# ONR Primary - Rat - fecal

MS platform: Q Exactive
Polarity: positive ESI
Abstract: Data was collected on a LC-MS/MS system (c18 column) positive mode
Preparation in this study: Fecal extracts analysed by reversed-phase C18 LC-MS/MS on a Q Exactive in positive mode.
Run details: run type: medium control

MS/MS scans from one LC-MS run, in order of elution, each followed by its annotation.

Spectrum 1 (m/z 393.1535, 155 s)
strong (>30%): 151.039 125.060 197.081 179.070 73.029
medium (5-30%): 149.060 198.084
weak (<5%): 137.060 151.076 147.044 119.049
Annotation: Composition C20H25O8+; not identified further. Likely class: Organooxygen compounds. Confidence 1.00.

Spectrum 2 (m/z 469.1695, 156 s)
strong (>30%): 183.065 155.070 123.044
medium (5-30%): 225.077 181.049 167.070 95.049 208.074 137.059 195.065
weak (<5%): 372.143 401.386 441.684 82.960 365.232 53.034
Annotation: Fragment formulas: 225.077 C11H13O5+, 183.065 C9H11O4+, 181.049 C9H9O4+, 167.070 C9H11O3+, 155.070 C8H11O3+, 123.044 C7H7O2+. Ion C22H29O11+, likely [M+H]+ of C22H28O11; structure open. Confidence 0.94.
Candidates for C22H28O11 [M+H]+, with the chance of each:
- COc1cc(C(=O)C(CO)Oc2c(OC)cc(C(O)C(O)CO)cc2OC)cc(OC)c1O (in silico), p=0.13
- other, p=0.87

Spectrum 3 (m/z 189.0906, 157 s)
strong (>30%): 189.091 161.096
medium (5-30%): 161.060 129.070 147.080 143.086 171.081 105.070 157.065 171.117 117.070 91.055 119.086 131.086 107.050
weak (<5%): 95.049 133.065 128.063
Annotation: Composition C12H13O2+; not identified further. Confidence 1.00.

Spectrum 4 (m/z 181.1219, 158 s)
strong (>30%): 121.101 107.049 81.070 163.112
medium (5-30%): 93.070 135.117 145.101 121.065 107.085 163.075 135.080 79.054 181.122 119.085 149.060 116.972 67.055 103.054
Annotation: Peaks explained: 163.112 C11H15O+, 121.101 C9H13+, 107.049 C7H7O+, 81.070 C6H9+. Ion C11H17O2+, likely [M+H]+ of C11H16O2; structure open. Confidence 0.81.

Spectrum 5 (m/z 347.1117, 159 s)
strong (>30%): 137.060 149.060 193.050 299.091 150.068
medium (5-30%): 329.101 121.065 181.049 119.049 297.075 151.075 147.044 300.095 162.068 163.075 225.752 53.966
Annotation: Composition C18H19O7+; not identified further. Confidence 1.00.
Candidates, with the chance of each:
- guaiacylglycerol-beta-vanillic acid ether, COc1cc(C(O)C(CO)Oc2ccc(C(=O)O)cc2OC)ccc1O as [M+H-H2O]+, p=0.27
- COc1cc(C2Oc3cc(C=O)cc(OC)c3OC2CO)ccc1O as [M+H]+, p=0.05
- COc1cc(C2Oc3c(OC)cc(C(=O)O)cc3C2CO)ccc1O as [M+H]+, p=0.05
- other, p=0.63

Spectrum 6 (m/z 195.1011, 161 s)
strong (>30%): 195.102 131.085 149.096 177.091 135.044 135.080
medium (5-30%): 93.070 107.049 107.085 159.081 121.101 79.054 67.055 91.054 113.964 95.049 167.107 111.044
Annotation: Composition C11H15O3+; not identified further. Confidence 1.00.

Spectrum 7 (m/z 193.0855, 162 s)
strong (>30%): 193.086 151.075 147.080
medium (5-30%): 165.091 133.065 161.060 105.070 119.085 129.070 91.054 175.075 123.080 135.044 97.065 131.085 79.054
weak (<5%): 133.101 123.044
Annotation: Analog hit: 7,8-dihydroxy-3,5,7-trimethyl-8H-isochromen-6-one | CC1=CC2=C(C)C(=O)C(C)(O)C(O)C2=CO1 | [M+H-H2O]+ | delta -12.0000 | -C. Ion formula C11H13O3+. The scaffold is a hypothesis.

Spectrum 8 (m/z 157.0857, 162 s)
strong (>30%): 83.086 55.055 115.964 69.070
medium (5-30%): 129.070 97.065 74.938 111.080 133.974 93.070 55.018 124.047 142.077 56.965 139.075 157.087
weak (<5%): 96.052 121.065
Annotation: Composition C8H13O3+; not identified further. Confidence 1.00.

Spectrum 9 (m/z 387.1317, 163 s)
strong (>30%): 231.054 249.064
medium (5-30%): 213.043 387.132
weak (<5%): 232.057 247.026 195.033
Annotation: No annotation.

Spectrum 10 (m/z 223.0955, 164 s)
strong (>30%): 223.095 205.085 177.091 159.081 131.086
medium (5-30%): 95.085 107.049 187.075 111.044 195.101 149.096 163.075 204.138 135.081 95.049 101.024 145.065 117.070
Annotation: Composition C12H15O4+; not identified further. Confidence 1.00.

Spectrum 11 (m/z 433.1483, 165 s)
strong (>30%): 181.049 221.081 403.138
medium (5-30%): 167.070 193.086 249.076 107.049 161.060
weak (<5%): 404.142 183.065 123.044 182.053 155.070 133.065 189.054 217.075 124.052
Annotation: Ion C22H25O9+, likely [M+H]+ of C22H24O9; structure open. Confidence 0.86.
Candidates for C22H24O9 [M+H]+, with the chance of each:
- C=C(C(=O)c1cc(OC)c(O)c(OC)c1)C(CO)C(=O)c1cc(OC)c(O)c(OC)c1, p=0.18
- COc1cc(C2OC(=O)C3C(c4cc(OC)c(O)c(OC)c4)OCC23)cc(OC)c1O (in silico), p=0.09
- other, p=0.73

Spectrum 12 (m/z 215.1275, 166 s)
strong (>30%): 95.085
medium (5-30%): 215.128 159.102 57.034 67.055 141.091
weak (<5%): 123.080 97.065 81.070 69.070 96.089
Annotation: Fragment formulas: 159.102 C8H15O3+, 141.091 C8H13O2+, 123.080 C8H11O+, 95.085 C7H11+, 67.055 C5H7+, 57.034 C3H5O+. Ion C11H19O4+, likely [M+H]+ of C11H18O4; structure open. Confidence 0.89.

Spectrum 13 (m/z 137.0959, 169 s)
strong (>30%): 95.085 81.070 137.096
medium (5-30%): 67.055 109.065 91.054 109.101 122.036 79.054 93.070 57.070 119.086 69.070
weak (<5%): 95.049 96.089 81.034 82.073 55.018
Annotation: Composition C9H13O+; not identified further. Confidence 1.00.

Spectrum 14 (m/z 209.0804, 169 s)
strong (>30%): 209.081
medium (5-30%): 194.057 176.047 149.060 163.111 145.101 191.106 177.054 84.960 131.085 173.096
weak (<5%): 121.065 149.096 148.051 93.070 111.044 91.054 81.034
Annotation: Assigned ions: 177.054 C10H9O3+, 149.060 C9H9O2+, 131.085 C10H11+, 121.065 C8H9O+, 111.044 C6H7O2+, 93.070 C7H9+. Composition C11H13O4+; not identified further. Confidence 1.00.

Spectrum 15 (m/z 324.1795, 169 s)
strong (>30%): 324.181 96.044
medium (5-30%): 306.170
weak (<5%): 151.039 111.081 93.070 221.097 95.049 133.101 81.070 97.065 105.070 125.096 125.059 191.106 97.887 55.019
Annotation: Composition C17H26NO5+; not identified further. Confidence 0.97.
Candidates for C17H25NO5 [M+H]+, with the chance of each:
- CC(=CC(C)C(=O)CC(O)CC1CC(=O)N=C(O)C1)C1OC1C, p=0.29
- Hydroxyiso-9-methylstreptimidone, CC(=CC(C)O)C=C(C)C(=O)CC(O)CC1CC(=O)NC(=O)C1, p=0.04
- CCC1C2C(CCCN3C(=O)CCC23)OC12OC(=O)C(C)C2O, p=0.03
- other, p=0.64

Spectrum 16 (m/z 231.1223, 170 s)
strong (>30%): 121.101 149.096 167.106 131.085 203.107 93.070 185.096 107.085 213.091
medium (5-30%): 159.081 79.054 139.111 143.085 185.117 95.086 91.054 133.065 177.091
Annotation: Ion C11H19O5+, likely [M+H]+ of C11H18O5; structure open. Confidence 0.86.

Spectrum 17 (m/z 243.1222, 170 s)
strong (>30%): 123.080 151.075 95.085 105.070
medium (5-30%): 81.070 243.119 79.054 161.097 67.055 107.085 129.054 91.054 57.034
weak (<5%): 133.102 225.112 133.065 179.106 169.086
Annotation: Composition C12H19O5+; not identified further. Confidence 0.99.

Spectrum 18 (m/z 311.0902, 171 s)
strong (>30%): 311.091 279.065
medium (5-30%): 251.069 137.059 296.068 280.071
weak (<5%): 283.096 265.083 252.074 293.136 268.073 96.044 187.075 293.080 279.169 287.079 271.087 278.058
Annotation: Composition C18H15O5+; not identified further. Confidence 1.00.

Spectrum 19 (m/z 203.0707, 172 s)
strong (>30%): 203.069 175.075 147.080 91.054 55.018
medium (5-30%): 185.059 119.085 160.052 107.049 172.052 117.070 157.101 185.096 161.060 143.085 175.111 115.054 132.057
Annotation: Composition C12H11O3+; not identified further. Confidence 1.00.

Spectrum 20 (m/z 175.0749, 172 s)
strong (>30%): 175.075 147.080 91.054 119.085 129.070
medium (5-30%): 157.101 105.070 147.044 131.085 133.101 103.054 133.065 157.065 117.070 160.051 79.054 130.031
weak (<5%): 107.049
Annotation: Composition C11H11O2+; not identified further. Confidence 1.00. Co-elutes with 19, which gives this ion as a fragment: possibly formed in the source.
